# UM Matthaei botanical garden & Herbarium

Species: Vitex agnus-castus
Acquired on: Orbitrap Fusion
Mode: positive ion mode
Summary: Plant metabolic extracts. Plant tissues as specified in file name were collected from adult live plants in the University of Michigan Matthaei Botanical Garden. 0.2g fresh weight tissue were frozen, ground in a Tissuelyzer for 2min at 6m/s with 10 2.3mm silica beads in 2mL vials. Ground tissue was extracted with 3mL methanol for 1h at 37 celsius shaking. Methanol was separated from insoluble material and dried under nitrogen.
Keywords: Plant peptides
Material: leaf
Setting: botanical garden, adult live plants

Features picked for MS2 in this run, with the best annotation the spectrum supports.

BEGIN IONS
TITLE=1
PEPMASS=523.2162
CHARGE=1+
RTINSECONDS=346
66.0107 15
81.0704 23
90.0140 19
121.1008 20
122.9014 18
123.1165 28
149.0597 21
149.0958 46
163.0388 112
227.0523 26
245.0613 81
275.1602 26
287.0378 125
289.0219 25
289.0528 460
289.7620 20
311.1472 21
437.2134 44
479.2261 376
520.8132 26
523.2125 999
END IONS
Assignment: C24H36NaO11+; most likely C24H36O11 as [M+Na]+. No structure assigned.

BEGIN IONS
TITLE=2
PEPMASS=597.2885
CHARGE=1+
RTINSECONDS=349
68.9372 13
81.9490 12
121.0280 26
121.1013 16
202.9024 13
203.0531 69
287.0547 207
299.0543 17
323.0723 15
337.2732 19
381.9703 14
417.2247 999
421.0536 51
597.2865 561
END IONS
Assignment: C28H46NaO12+; most likely C28H46O12 as [M+Na]+. No structure assigned.

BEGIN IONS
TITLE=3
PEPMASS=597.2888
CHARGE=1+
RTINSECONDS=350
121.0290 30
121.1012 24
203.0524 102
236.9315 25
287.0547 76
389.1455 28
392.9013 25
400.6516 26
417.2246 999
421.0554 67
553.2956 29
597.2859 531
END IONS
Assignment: Fragment formulas: 417.2246 C22H34NaO6+, 287.0547 C15H11O6+, 203.0524 C6H12NaO6+. C28H46NaO12+; most likely C28H46O12 as [M+Na]+. No structure assigned.

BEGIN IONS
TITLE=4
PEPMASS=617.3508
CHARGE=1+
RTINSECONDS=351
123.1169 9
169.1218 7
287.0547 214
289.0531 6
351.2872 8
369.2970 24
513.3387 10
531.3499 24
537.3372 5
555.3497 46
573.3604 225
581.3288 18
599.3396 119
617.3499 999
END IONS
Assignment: Assigned ions: 599.3396 C29H52NaO11+, 573.3604 C28H54NaO10+, 555.3497 C28H52NaO9+, 369.2970 C20H42NaO4+. C29H54NaO12+; most likely C29H54O12 as [M+Na]+. No structure assigned.

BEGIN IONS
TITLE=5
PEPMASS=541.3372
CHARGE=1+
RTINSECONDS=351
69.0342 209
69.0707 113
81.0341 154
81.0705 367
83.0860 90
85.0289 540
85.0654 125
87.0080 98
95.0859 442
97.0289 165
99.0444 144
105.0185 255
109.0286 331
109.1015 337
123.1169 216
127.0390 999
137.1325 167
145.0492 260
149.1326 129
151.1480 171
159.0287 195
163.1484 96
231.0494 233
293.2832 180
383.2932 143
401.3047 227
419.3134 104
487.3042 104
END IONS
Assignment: Ion formula C29H49O9+; adduct and structure open.

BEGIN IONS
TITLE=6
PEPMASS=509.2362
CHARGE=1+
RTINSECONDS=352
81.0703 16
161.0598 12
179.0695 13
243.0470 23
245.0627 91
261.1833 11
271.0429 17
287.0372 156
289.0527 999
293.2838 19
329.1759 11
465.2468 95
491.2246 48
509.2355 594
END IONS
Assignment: C24H38NaO10+; most likely C24H38O10 as [M+Na]+. No structure assigned.

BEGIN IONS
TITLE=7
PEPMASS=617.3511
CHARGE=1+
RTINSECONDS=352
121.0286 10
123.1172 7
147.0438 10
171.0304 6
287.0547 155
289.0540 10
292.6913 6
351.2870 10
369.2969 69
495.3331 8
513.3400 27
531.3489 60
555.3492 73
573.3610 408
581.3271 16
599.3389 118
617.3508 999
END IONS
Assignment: C29H54NaO12+; most likely C29H54O12 as [M+Na]+. No structure assigned.

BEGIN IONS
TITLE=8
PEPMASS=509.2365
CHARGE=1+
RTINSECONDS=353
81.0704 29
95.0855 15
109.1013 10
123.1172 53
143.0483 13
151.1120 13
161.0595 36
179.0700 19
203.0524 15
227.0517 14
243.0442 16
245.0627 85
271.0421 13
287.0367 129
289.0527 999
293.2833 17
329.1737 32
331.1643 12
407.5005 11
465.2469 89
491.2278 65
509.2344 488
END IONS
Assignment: Assigned ions: 491.2278 C24H36NaO9+, 465.2469 C23H38NaO8+, 289.0527 C9H14NaO9+, 287.0367 C9H12NaO9+, 245.0627 C8H14NaO7+, 123.1172 C9H15+. C24H38NaO10+; most likely C24H38O10 as [M+Na]+. No structure assigned.

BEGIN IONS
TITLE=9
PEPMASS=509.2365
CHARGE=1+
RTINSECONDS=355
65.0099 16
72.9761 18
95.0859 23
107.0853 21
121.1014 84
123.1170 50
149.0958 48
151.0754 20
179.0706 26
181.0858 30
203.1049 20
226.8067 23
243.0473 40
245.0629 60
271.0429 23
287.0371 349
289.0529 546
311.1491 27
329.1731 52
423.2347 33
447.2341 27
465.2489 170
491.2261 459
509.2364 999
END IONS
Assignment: C24H38NaO10+; most likely C24H38O10 as [M+Na]+. No structure assigned.

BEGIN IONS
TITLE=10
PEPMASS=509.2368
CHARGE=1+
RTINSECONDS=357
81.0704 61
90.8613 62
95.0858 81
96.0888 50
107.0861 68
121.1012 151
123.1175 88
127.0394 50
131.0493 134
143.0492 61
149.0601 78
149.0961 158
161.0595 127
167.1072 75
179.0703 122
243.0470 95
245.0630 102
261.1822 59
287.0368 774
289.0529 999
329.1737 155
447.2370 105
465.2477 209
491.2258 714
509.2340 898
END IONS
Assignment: C24H38NaO10+; most likely C24H38O10 as [M+Na]+. No structure assigned.

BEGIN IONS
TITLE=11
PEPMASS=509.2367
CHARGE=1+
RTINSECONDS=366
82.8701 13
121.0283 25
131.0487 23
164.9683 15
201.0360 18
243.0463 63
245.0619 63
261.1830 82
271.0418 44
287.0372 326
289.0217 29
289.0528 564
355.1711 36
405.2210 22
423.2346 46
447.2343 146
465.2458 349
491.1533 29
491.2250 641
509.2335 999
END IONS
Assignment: C24H38NaO10+; most likely C24H38O10 as [M+Na]+. No structure assigned.

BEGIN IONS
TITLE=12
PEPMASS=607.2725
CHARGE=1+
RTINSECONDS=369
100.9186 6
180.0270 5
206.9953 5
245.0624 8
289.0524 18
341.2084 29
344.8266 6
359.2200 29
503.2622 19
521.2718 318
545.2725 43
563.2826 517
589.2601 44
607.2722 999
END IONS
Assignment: Assigned ions: 589.2601 C29H42NaO11+, 563.2826 C28H44NaO10+, 545.2725 C28H42NaO9+, 521.2718 C26H42NaO9+, 359.2200 C20H32NaO4+, 341.2084 C20H30NaO3+. C29H44NaO12+; most likely C29H44O12 as [M+Na]+. No structure assigned.

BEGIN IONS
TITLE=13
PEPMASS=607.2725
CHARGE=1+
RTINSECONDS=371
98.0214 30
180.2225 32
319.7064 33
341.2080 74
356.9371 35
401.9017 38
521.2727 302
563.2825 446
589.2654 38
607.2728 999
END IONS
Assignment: Fragments: 589.2654 C29H42NaO11+, 563.2825 C28H44NaO10+, 341.2080 C20H30NaO3+. C29H44NaO12+; most likely C29H44O12 as [M+Na]+. No structure assigned.

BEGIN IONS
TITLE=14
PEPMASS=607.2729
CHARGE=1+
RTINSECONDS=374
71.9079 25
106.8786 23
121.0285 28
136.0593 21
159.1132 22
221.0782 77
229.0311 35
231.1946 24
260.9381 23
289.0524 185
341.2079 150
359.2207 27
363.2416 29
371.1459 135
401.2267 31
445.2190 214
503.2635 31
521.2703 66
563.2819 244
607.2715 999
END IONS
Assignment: Fragment formulas: 563.2819 C28H44NaO10+, 445.2190 C23H34NaO7+, 371.1459 C19H24NaO6+, 341.2079 C20H30NaO3+, 289.0524 C9H14NaO9+, 221.0782 C10H14NaO4+. C29H44NaO12+; most likely C29H44O12 as [M+Na]+. No structure assigned.

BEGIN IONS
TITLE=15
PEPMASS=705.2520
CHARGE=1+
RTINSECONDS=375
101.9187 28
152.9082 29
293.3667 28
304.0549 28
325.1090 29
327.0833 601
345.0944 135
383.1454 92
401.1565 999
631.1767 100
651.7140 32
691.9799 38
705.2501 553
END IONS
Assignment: C36H42NaO13+; most likely C36H42O13 as [M+Na]+. No structure assigned.

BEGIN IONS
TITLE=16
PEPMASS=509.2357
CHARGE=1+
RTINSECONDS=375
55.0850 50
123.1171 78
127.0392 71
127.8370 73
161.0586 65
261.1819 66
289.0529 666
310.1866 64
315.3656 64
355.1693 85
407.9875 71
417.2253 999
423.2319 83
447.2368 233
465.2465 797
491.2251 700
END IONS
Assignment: Fragment formulas: 491.2251 C24H36NaO9+, 465.2465 C23H38NaO8+, 417.2253 C22H34NaO6+. C24H38NaO10+; most likely C24H38O10 as [M+Na]+. No structure assigned.

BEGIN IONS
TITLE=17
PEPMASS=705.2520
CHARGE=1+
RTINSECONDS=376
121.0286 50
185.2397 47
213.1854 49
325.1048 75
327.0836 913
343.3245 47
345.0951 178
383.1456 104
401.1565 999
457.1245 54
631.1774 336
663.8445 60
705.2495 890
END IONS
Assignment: C36H42NaO13+; most likely C36H42O13 as [M+Na]+. No structure assigned.

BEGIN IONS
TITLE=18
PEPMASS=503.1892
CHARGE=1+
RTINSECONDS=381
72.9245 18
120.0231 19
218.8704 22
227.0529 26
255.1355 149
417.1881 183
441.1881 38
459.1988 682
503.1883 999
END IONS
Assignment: Assigned ions: 459.1988 C23H32NaO8+, 441.1881 C23H30NaO7+, 417.1881 C21H30NaO7+, 255.1355 C15H20NaO2+. C24H32NaO10+; most likely C24H32O10 as [M+Na]+. No structure assigned.

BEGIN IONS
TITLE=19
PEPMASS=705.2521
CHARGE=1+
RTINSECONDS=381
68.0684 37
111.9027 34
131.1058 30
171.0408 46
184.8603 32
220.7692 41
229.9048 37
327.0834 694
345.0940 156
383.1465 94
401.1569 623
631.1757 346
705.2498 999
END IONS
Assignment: C36H42NaO13+; most likely C36H42O13 as [M+Na]+. No structure assigned.

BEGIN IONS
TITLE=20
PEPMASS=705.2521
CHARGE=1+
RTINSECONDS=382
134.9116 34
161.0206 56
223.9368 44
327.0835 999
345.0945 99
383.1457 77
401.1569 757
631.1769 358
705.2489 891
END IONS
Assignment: Fragments: 631.1769 C32H32NaO12+, 401.1569 C20H26NaO7+, 383.1457 C20H24NaO6+, 345.0945 C16H18NaO7+, 327.0835 C16H16NaO6+, 161.0206 C7H6NaO3+. C36H42NaO13+; most likely C36H42O13 as [M+Na]+. No structure assigned.

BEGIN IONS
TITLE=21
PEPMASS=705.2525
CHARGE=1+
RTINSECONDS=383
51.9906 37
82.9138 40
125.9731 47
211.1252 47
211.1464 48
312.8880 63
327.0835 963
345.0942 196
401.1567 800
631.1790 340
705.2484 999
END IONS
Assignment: C36H42NaO13+; most likely C36H42O13 as [M+Na]+. No structure assigned.

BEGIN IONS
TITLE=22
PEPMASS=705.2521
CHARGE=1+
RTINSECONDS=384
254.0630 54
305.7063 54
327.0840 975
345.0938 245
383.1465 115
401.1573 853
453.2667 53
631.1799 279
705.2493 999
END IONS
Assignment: C36H42NaO13+; most likely C36H42O13 as [M+Na]+. No structure assigned.
